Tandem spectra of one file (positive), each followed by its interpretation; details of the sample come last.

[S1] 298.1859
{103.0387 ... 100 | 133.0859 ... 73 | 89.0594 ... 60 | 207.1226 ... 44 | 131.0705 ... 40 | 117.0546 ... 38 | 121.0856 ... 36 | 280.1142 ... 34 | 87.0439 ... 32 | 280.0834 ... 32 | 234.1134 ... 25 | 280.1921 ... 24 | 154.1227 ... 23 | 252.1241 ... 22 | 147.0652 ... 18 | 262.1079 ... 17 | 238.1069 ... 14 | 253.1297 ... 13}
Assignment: Composition C12H28NO7+; not identified further. Eluted at 2.9 min.

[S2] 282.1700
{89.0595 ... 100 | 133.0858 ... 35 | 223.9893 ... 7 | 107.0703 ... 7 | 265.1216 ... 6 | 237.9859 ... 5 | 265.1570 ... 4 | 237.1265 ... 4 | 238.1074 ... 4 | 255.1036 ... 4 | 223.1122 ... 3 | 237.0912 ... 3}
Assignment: Composition C15H24NO4+; not identified further. Eluted at 3.5 min.

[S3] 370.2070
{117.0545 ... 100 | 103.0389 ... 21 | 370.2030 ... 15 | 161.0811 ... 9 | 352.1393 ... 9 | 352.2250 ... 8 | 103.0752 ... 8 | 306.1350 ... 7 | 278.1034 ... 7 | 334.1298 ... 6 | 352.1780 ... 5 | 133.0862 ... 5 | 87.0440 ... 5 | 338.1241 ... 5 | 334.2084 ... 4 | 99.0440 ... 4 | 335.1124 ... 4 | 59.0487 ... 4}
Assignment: Ion C15H32NO9+, likely [M+NH4]+ of C15H28O9; structure open. Likely class: Carboxylic acids and derivatives. Eluted at 5.4 min.
Candidates for C15H28O9 [M+NH4]+, with the chance of each: 17% COC(=O)CCOCCOCCOCCOCCOCCC(=O)O; 9% COC(=O)CCOCCOCCOCCOCCOCC(=O)OC; 8% CCOC(=O)COCCOCCOCCOCCOCC(=O)OC (in silico); 4% COC(=O)COCCOCCOCCOCCOCCOC(C)=O; 62% not listed

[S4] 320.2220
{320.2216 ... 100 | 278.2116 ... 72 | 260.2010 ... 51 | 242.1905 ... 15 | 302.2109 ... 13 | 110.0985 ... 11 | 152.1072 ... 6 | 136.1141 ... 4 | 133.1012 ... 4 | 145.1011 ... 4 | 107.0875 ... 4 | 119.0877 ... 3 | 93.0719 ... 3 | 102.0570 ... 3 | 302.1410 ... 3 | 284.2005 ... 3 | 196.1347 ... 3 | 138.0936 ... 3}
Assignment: Composition C19H30NO3+; not identified further. Eluted at 5.8 min.

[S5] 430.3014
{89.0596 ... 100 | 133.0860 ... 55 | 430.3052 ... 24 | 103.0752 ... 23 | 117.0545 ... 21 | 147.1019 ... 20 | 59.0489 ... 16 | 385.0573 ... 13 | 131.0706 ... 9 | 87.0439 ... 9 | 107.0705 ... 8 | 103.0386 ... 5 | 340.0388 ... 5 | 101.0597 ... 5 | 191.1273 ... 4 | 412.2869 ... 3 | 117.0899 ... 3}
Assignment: Ion C19H44NO9+, likely [M+NH4]+ of C19H40O9; structure open. Likely class: Organooxygen compounds. Eluted at 7.6 min.

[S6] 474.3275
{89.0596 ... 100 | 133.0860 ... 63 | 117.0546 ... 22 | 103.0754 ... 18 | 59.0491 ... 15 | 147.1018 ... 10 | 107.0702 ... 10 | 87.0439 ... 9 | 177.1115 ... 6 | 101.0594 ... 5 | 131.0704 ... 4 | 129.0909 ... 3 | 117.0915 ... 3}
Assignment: Ion C21H48NO10+, likely [M+NH4]+ of C21H44O10; structure open. Likely class: Organooxygen compounds. Eluted at 7.9 min.
Candidates for C21H44O10 [M+NH4]+, with the chance of each: 12% CCOCCOCCOCCOCCOCCOCCOCCOCCOCCOC; 88% not listed

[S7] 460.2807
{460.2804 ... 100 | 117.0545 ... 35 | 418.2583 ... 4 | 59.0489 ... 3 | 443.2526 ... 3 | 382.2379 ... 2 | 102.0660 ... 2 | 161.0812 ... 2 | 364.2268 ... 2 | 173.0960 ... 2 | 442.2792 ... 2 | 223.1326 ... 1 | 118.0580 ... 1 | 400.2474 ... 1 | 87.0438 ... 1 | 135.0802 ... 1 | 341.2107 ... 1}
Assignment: Composition C25H38N3O5+; not identified further. Eluted at 8.4 min.

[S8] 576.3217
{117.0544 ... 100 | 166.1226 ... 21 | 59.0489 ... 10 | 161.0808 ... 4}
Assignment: Composition C24H50NO14+; not identified further. Likely class: Carboxylic acids and derivatives. Eluted at 8.7 min.

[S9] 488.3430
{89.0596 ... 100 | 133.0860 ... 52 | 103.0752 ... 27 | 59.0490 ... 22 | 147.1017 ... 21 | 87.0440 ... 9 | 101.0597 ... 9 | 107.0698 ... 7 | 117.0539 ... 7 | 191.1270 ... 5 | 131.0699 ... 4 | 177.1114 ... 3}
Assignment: Ion C22H50NO10+, likely [M+NH4]+ of C22H46O10; structure open. Likely class: Organooxygen compounds. Eluted at 8.8 min.
Candidates for C22H46O10 [M+NH4]+, with the chance of each: 28% CCCOCCOCCOCCOCCOCCOCCOCCOCCOCCOC; 11% COCCOCCOCCOCCOCCOCCOCCOCCOCCOC(C)C; 61% not listed

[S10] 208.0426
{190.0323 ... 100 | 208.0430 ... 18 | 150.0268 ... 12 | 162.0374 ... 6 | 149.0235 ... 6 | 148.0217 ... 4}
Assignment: Ion C10H10NO2S+, likely [M+H]+ of C10H9NO2S; structure open. Eluted at 9.1 min.

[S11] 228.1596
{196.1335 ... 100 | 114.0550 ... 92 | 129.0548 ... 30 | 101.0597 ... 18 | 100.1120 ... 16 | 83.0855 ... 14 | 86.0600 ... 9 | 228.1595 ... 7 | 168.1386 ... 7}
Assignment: Ion C12H22NO3+, likely [M+H]+ of C12H21NO3; structure open. Likely class: Fatty Acyls. Eluted at 9.6 min.
Candidates for C12H21NO3 [M+H]+, with the chance of each: 16% COC(=O)CCCC(=O)NC1CCCCC1 (in silico); 84% not listed

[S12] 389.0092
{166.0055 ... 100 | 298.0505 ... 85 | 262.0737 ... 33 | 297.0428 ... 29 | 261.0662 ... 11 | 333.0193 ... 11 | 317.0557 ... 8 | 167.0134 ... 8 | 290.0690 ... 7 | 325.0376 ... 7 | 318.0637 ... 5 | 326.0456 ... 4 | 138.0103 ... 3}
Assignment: Ion C18H11Cl2N2O4+, likely [M+H]+ of C18H10Cl2N2O4; structure open. Eluted at 9.7 min.

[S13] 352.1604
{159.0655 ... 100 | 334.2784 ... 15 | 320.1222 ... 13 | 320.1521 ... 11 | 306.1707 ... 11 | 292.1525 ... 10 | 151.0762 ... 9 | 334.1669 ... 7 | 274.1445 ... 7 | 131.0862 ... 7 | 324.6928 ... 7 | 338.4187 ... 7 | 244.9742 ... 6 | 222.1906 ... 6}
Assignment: Ion C14H26NO9+, likely [M+NH4]+ of C14H22O9; structure open. Eluted at 9.9 min.
Candidates for C14H22O9 [M+NH4]+, with the chance of each: 17% [2-acetyloxy-3-(2,3-diacetyloxypropoxy)propyl] acetate, CC(=O)OCC(COCC(COC(C)=O)OC(C)=O)OC(C)=O; 10% CC(=O)OCC(COC(C)=O)OC(COC(C)=O)COC(C)=O; 3% CC(=O)OCC(COC(C)=O)OCC(COC(C)=O)OC(C)=O; 70% not listed

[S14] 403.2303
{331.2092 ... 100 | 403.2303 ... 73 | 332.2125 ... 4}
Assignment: Ion C18H36NaO8+, likely [M+Na]+ of C18H36O8; structure open. Eluted at 10.2 min.
Candidates for C18H36O8 [M+Na]+, with the chance of each: 22% CCC(C)COCCOCCOCCOCCOCCOCCC(=O)O; 11% CC(O)COC(C)COC(C)COC(C)COC(C)COCCC(=O)O; 3% CC(O)COC(C)COC(C)COC(C)COC(C)COC(C)C(=O)O (in silico); 64% not listed

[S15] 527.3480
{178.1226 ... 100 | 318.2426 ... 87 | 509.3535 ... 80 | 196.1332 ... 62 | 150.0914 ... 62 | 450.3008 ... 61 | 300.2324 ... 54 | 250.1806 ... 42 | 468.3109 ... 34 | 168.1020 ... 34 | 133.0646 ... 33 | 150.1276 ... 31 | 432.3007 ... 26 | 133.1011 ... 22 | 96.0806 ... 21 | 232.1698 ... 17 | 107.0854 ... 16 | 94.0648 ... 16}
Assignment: Composition C31H47N2O5+; not identified further. Eluted at 10.3 min.

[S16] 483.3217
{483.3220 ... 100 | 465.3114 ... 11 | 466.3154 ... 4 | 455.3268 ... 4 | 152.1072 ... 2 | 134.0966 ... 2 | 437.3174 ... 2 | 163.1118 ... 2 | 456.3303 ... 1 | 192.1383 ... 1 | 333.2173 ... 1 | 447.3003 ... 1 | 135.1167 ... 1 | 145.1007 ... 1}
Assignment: Composition C29H43N2O4+; not identified further. Eluted at 10.6 min.

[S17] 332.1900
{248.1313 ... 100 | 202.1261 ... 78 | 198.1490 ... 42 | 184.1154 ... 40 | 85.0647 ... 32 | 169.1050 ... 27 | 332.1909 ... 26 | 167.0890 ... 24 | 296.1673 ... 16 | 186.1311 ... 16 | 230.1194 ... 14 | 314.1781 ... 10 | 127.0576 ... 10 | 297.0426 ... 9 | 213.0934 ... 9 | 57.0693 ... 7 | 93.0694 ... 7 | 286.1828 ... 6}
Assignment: Ion C16H30NO4S+, likely [M+H]+ of C16H29NO4S; structure open. Eluted at 11.0 min.

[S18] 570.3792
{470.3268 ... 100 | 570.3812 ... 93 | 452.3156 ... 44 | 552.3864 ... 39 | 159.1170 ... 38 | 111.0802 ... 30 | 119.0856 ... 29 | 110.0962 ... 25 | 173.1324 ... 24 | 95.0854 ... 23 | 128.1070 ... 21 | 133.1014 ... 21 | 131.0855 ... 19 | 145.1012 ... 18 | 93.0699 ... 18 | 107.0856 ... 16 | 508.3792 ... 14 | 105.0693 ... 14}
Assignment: Composition C34H52NO6+; not identified further. Eluted at 11.1 min.

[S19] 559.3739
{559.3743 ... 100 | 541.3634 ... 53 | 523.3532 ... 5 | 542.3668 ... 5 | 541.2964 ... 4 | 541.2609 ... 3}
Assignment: Ion formula probably C32H51N2O6+. Eluted at 11.3 min.

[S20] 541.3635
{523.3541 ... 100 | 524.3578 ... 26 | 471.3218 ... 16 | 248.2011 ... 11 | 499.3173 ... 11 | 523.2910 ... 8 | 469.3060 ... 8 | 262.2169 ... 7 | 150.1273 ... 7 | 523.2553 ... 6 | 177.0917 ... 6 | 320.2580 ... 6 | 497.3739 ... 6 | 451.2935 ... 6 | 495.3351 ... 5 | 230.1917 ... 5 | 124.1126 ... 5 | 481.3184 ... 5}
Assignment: Ion formula probably C32H49N2O5+. Eluted at 11.4 min.

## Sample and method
Source given for the study: environmental samples
Instrument: Q Exactive
Preparation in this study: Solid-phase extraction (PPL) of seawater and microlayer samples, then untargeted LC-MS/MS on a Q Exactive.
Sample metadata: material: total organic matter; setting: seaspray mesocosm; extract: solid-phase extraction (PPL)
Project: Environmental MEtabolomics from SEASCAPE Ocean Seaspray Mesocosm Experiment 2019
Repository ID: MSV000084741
